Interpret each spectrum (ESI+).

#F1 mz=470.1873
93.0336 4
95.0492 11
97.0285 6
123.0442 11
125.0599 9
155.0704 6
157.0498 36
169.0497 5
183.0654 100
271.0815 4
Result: C18H32NO13+; most likely C18H28O13 as [M+NH4]+. No structure assigned. Retention time: 6.4 min.

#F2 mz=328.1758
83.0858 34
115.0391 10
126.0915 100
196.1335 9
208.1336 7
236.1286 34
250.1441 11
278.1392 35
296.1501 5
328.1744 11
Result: Fragments: 278.1392 C15H20NO4+, 236.1286 C13H18NO3+, 126.0915 C7H12NO+. The ion is C16H26NO6+. Retention time: 6.4 min.

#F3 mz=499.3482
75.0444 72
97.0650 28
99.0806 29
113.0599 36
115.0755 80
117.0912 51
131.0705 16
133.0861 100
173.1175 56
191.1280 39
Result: Fragment formulas: 173.1175 C9H17O3+, 115.0755 C6H11O2+, 75.0444 C3H7O2+. C24H51O10+; most likely C24H50O10 as [M+H]+. No structure assigned. Retention time: 6.5 min.

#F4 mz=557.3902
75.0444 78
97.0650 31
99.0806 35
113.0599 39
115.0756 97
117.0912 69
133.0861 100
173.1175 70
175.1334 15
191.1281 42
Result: C27H57O11+; most likely C27H56O11 as [M+H]+. No structure assigned. Retention time: 7.0 min.

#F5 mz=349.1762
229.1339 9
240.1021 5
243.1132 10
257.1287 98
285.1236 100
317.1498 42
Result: Fragments: 317.1498 C17H21N2O4+, 285.1236 C16H17N2O3+, 257.1287 C15H17N2O2+, 243.1132 C14H15N2O2+, 240.1021 C15H14NO2+, 229.1339 C14H17N2O+. C18H25N2O5+; most likely C18H24N2O5 as [M+H]+. No structure assigned. Retention time: 7.0 min.

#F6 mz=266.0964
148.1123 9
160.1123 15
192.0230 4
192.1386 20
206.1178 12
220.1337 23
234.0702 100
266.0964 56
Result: The ion is C12H16N3O2S+. Retention time: 6.8 min.

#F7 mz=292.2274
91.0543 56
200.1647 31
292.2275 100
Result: C18H30NO2+; most likely C18H30NO2 as [M]+. No structure assigned. Retention time: 6.5 min.
Structure candidates for C18H30NO2 [M]+, most likely first: 0.13 C[N+](C)(CCCCCCCCC(=O)O)Cc1ccccc1 (in silico); 0.87 not listed

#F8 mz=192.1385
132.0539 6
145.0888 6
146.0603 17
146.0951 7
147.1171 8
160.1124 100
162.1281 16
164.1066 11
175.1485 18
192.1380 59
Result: The ion is C12H18NO+. Retention time: 6.7 min.

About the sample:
Source given for the study: environmental samples
Mass spectrometer: Q Exactive
This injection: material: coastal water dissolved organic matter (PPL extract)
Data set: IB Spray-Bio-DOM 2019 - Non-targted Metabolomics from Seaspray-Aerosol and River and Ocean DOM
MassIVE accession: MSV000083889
